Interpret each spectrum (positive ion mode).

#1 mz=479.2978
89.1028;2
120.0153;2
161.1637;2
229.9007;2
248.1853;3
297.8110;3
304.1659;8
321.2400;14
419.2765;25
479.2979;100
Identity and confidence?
Ion C25H44NaO7+, likely [M+Na]+ of C25H44O7; structure open. Estimated probability 0.97. RT 1481 s.
Assigned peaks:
479.2979 C25H44NaO7+ precursor
419.2765 C23H40NaO5+ (loss of C2H4O2)
321.2400 C18H34NaO3+ (loss of C7H10O4)

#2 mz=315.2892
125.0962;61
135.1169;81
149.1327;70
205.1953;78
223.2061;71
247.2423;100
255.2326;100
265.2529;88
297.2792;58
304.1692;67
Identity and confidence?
Ion C19H39O3+, likely [M+H]+ of C19H38O3; structure open. Likely class: Fatty Acyls. Estimated probability 0.97. RT 1495 s.
Assigned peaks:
297.2792 C19H37O2+ (loss of H2O)
265.2529 C18H33O+ (loss of CH6O2)
255.2326 C16H31O2+ (loss of C3H8O)
247.2423 C18H31+ (loss of CH8O3)
149.1327 C11H17+ (loss of C8H22O3)
135.1169 C10H15+ (loss of C9H24O3)
125.0962 C8H13O+ (loss of C11H26O2)

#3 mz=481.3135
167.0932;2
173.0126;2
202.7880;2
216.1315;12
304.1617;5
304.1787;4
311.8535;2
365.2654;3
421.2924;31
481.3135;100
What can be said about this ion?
Ion C25H46NaO7+, likely [M+Na]+ of C25H46O7; structure open. Another ion of the same compound would help confirm this. Estimated probability 0.93. RT 1531 s.
Assigned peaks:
481.3135 C25H46NaO7+ precursor
421.2924 C23H42NaO5+ (loss of C2H4O2)
365.2654 C20H38NaO4+ (loss of C5H8O3)

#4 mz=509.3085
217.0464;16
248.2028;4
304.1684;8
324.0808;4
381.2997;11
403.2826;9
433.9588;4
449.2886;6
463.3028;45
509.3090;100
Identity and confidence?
Ion C26H46NaO8+, likely [M+Na]+ of C26H46O8; structure open. Estimated probability 0.91. RT 1535 s.
Assigned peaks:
509.3090 C26H46NaO8+ precursor
463.3028 C25H44NaO6+ (loss of CH2O2)
449.2886 C24H42NaO6+ (loss of C2H4O2)
403.2826 C23H40NaO4+ (loss of C3H6O4)
381.2997 C23H41O4+ (loss of C3H5NaO4)

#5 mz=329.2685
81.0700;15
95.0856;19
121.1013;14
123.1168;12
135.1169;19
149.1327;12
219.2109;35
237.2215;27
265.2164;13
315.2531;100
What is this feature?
Ion C19H37O4+, likely [M+H]+ of C19H36O4; structure open. Estimated probability 0.99. RT 1547 s.
Assigned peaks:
315.2531 C18H35O4+ (loss of CH2)
265.2164 C17H29O2+ (loss of C2H8O2)
237.2215 C16H29O+ (loss of C3H8O3)
219.2109 C16H27+ (loss of C3H10O4)
149.1327 C11H17+ (loss of C8H20O4)
135.1169 C10H15+ (loss of C9H22O4)
123.1168 C9H15+
121.1013 C9H13+
95.0856 C7H11+
81.0700 C6H9+

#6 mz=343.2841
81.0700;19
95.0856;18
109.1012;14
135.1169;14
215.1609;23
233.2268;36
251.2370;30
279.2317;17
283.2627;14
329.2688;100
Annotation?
Ion C20H39O4+, likely [M+H]+ of C20H38O4; structure open. Estimated probability 0.97. RT 1603 s.
Assigned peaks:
329.2688 C19H37O4+ (loss of CH2)
283.2627 C18H35O2+ (loss of C2H4O2)
279.2317 C18H31O2+ (loss of C2H8O2)
251.2370 C17H31O+ (loss of C3H8O3)
233.2268 C17H29+ (loss of C3H10O4)
135.1169 C10H15+
109.1012 C8H13+
95.0856 C7H11+
81.0700 C6H9+
Ranked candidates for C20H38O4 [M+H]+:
Dimethyl octadecanedioate, COC(=O)CCCCCCCCCCCCCCCCC(=O)OC: 0.19
not listed: 0.81

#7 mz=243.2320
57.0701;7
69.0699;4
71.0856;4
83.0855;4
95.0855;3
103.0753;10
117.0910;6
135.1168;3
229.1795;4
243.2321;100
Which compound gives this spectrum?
Ion C15H31O2+, likely [M+H]+ of C15H30O2; structure open. Likely class: Fatty Acyls. Estimated probability 0.93. RT 1625 s.
Assigned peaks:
243.2321 C15H31O2+ precursor
117.0910 C6H13O2+ (loss of C9H18)
103.0753 C5H11O2+ (loss of C10H20)
95.0855 C7H11+ (loss of C8H20O2)
83.0855 C6H11+ (loss of C9H20O2)
71.0856 C5H11+ (loss of C10H20O2)
69.0699 C5H9+ (loss of C10H22O2)
57.0701 C4H9+ (loss of C11H22O2)
Ranked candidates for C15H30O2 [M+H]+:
Methyl tetradecanoate, CCCCCCCCCCCCCC(=O)OC: 0.10
not listed: 0.90

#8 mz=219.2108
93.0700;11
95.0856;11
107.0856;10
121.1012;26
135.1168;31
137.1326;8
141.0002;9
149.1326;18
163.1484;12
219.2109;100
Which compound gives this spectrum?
Composition C16H27+; not identified further. Estimated probability 1.00. RT 1647 s.
Assigned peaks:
219.2109 C16H27+ precursor
163.1484 C12H19+ (loss of C4H8)
149.1326 C11H17+ (loss of C5H10)
137.1326 C10H17+ (loss of C6H10)
135.1168 C10H15+ (loss of C6H12)
121.1012 C9H13+ (loss of C7H14)
107.0856 C8H11+ (loss of C8H16)
95.0856 C7H11+ (loss of C9H16)
93.0700 C7H9+ (loss of C9H18)

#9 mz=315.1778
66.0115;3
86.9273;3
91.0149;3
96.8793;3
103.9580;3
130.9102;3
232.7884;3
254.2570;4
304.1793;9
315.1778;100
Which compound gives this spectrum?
Unknown. RT 1686 s.

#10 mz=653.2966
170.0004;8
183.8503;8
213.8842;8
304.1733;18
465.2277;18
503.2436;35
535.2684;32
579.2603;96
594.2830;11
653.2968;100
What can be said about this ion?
Ion C37H41N4O7+, likely [M+H]+ of C37H40N4O7; structure open. Estimated probability 0.91. RT 1704 s.
Assigned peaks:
653.2968 C37H41N4O7+ precursor
594.2830 C35H38N4O5+•
579.2603 C34H35N4O5+ (loss of C3H6O2)
Ranked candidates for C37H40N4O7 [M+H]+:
C=Cc1c(C)c2cc3nc(c4c5nc(cc6[nH]c(cc1[nH]2)c(C)c6CC)C(C)=C5C(=O)OC4(OC)C(=O)OC)C(CCC(=O)OC)C3C: 0.29
C=Cc1c2[nH]c(c1C)C=C1N=C(C(=C(O)C(=O)OC)C3=NC(=CC4=NC(=C2)C(C)=C4CC)C(C)=C3C(=O)OC)C(CCC(=O)OC)C1C: 0.24
CCC1=C(C=O)c2cc3[nH]c(cc4nc(c5c6[nH]c(cc1n2)c(C)c6C(=O)C5(OC)C(=O)OC)C(CCC(=O)OC)C4C)c(C)c3CC (in silico): 0.03
not listed: 0.44

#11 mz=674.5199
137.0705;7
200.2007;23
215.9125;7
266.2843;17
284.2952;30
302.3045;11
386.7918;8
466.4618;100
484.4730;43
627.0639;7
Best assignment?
Ion C37H72NO9+, likely [M+H]+ of C37H71NO9; structure open. Likely class: Sphingolipids. Estimated probability 0.91. RT 1762 s.
Assigned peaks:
484.4730 C30H62NO3+ (loss of C7H10O6)
466.4618 C30H60NO2+
284.2952 C18H38NO+
266.2843 C18H36N+
200.2007 C12H26NO+

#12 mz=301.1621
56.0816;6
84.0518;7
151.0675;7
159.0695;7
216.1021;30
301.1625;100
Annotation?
No annotation. RT 1790 s.

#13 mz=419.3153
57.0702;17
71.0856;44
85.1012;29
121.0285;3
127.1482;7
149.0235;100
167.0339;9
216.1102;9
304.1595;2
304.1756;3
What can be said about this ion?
Level 3: related to the [M+H]+ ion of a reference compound, CC(CC(=O)OCC=CCO)C1CCC2C3CCC4CC(O)CCC4(C)C3CCC12C, with -CH2 (-14.0157 Da). Likely C26H42O4, observed as [M+H]+. Most simply one CH2 fewer (demethylated form or lower homolog), position undetermined. The link is tentative. RT 1876 s.
Assigned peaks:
167.0339 C8H7O4+
149.0235 C8H5O3+
127.1482 C9H19+
121.0285 C7H5O2+
85.1012 C6H13+
71.0856 C5H11+
57.0702 C4H9+

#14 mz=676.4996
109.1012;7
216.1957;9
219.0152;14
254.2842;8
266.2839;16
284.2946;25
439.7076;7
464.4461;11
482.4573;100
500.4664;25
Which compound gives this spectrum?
Ion C36H70NO10+, likely [M+H]+ of C36H69NO10; structure open. Estimated probability 0.91. RT 2032 s.
Assigned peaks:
500.4664 C30H62NO4+ (loss of C6H8O6)
482.4573 C30H60NO3+ (loss of C6H10O7)
464.4461 C30H58NO2+
284.2946 C18H38NO+
266.2839 C18H36N+
254.2842 C17H36N+
216.1957 C12H26NO2+
109.1012 C8H13+
Ranked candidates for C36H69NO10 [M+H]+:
CCCCCCCCCCCCCCCC(O)C(COC1OC(C(=O)O)C(O)C(O)C1O)NC(=O)C(O)CCCCCCCCCC (in silico): 0.19
not listed: 0.81

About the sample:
Listed for the study as a whole: Synechococcus, environmental samples
Instrument: Q Exactive HF
Preparation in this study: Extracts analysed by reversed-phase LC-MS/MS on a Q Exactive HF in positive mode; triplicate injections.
Method: positive mode LC-MS/MS, Q Exactive HF
Title: DOM Interlab-LCMS 2021 - Lab24
Repository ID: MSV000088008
